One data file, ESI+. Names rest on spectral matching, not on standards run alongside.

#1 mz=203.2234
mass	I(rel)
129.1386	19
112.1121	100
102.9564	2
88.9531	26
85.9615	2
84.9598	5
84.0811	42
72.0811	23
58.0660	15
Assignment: [M+H]+, C10H26N4, NCCCNCCCCNCCCN, Spermine [level 2]. Compound class: Organic nitrogen compounds / Organonitrogen compounds.

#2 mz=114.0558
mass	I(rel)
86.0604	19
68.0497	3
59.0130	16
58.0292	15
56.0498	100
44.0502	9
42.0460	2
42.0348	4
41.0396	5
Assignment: Ion C5H8NO2+, likely [M+H]+ of C5H7NO2; structure open. Estimated probability 0.87.
Possible structures for C5H7NO2 [M+H]+ (probability): N-Methylsuccinimide, CN1C(=O)CCC1=O 34% | 2-ethylidene-1,3-oxazolidin-4-one, CC=C1NC(=O)CO1 3% | something else 63%

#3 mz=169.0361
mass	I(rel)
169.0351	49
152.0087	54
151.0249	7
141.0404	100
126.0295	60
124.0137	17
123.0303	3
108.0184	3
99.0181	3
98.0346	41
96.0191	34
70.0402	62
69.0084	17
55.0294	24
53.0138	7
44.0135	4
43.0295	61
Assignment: Neutral formula C5H4N4O3 ([M+H]+); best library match Uric acid, SMILES O=c1[nH]c(=O)c2[nH]c(=O)[nH]c2[nH]1. Compound class: Organoheterocyclic compounds > Imidazopyrimidines.

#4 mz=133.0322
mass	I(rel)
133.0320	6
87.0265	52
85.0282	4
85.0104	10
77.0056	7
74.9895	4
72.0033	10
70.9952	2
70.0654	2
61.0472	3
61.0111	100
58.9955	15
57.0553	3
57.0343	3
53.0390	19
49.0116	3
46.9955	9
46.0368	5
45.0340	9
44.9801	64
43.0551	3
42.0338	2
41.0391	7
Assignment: Ion C5H9O2S+, likely [M+H]+ of C5H8O2S; structure open. Estimated probability 0.96.
Possible structures for C5H8O2S [M+H]+ (probability): 3-methylsulfanyloxolan-2-one, CSC1CCOC1=O 23% | something else 77%

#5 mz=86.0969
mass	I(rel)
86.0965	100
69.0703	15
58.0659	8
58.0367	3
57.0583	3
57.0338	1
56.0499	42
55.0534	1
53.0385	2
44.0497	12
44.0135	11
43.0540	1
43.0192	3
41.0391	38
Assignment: Ion C5H12N+, likely [M+H]+ of C5H11N; structure open. Estimated probability 0.96.
Possible structures for C5H11N [M+H]+ (probability): Piperidine, C1CCNCC1 22% | pentan-3-imine, CCC(=N)CC 8% | 2-ethyl-3-methylaziridine, CCC1NC1C 6% | 2-ethyl-2-methylaziridine, CCC1(C)CN1 4% | 1-ethylcyclopropan-1-amine, CCC1(N)CC1 3% | something else 57%

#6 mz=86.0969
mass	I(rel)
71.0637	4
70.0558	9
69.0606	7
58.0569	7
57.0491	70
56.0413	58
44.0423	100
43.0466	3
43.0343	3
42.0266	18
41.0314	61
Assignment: Unknown.

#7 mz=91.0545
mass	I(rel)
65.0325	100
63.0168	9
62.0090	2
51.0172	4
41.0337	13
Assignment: No annotation.

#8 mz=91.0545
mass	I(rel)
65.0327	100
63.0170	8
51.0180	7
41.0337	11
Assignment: Unassigned.

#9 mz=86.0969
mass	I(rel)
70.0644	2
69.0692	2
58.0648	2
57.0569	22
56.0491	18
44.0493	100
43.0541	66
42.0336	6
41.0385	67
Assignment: Ion formula C5H12N+; adduct and structure open. May be an in-source fragment. Estimated probability 1.00.

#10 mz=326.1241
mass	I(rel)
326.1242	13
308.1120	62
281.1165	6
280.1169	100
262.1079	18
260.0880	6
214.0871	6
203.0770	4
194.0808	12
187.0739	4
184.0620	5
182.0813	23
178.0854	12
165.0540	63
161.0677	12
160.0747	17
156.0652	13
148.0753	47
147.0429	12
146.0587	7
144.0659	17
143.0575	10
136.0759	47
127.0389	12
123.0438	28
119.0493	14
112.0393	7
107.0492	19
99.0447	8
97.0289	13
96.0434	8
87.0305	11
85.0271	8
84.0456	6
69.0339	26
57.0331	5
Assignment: Ion formula C15H20NO7+; adduct and structure open. Class: Carboxylic acids and derivatives. Estimated probability 1.00.

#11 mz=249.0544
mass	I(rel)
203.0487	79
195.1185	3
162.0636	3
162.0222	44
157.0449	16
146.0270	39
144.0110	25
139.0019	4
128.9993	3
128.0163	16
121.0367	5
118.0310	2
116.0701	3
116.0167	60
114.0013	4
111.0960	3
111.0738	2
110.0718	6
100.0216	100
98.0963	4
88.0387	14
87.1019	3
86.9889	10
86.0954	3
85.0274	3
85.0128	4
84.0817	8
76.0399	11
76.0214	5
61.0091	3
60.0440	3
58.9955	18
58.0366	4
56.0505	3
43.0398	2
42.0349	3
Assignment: Ion C8H13N2O5S+, likely [M+H]+ of C8H12N2O5S; structure open. Class: Carboxylic acids and derivatives. Estimated probability 0.97.
Possible structures for C8H12N2O5S [M+H]+ (probability): CC1(C(=O)O)NC(C(=O)NCC(=O)O)CS1 (in silico) 17% | O=C(O)CNC(=O)C1CSCC(C(=O)O)N1 (in silico) 3% | something else 80%

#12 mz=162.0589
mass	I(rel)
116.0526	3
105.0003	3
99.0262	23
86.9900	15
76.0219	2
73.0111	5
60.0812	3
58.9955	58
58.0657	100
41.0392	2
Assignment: Ion C6H12NO2S+, likely [M+H]+ of C6H11NO2S; structure open. Class: Carboxylic acids and derivatives. Estimated probability 0.99.
Possible structures for C6H11NO2S [M+H]+ (probability): CC1(C)NC(C(=O)O)CS1 29% | 2-ethyl-1,3-thiazolidine-4-carboxylic acid, CCC1NC(C(=O)O)CS1 24% | 6-methylthiomorpholine-3-carboxylic acid, CC1CNC(C(=O)O)CS1 4% | something else 43%

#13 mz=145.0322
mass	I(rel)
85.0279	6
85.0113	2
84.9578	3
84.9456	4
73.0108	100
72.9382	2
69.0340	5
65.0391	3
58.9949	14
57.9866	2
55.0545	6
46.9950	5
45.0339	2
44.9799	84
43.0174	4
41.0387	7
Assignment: Ion formula C6H9O2S+; adduct and structure open. Estimated probability 1.00.
Possible structures for C6H8O2S [M+H]+ (probability): 3-prop-2-enylsulfanylprop-2-enoic acid, C=CCSC=CC(=O)O 14% | 2-[(Z)-prop-1-enyl]sulfanylprop-2-enoic acid, C=C(SC=CC)C(=O)O 3% | something else 83%

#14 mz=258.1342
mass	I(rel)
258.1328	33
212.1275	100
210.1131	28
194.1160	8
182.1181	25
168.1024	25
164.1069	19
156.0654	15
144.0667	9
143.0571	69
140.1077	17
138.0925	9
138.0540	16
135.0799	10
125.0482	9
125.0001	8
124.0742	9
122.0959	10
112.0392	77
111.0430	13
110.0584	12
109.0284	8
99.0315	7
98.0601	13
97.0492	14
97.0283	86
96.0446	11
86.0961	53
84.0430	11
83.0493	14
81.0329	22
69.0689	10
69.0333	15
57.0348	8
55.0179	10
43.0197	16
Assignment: Ion formula C12H20NO5+; adduct and structure open. Class: Carboxylic acids and derivatives. Estimated probability 0.99.

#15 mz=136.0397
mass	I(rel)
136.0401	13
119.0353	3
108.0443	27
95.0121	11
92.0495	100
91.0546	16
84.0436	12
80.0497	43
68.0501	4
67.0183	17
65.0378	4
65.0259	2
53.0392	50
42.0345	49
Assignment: Ion formula C7H6NO2+; adduct and structure open. Estimated probability 1.00.

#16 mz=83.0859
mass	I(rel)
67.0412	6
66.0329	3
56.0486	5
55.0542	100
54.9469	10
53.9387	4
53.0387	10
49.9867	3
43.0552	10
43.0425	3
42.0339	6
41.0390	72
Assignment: Ion formula C6H11+; adduct and structure open. Estimated probability 0.94.

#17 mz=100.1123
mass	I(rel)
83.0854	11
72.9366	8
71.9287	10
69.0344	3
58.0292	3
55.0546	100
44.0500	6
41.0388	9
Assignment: Ion formula C6H14N+; adduct and structure open. Estimated probability 1.00.

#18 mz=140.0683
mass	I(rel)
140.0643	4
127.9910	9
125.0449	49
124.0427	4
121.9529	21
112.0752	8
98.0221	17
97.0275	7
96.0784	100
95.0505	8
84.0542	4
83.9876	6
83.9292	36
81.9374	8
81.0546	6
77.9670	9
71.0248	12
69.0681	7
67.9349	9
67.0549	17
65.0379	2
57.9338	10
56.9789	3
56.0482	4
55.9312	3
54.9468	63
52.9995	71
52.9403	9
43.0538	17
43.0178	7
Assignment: Ion formula C5H11NNaO2+; adduct and structure open. Another ion of the same compound would help confirm this. Estimated probability 0.91.

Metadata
Organism: Homo sapiens
Acquired on: 6545 Q-TOF LC/MS
Dose: 15 uL injection
Dataset: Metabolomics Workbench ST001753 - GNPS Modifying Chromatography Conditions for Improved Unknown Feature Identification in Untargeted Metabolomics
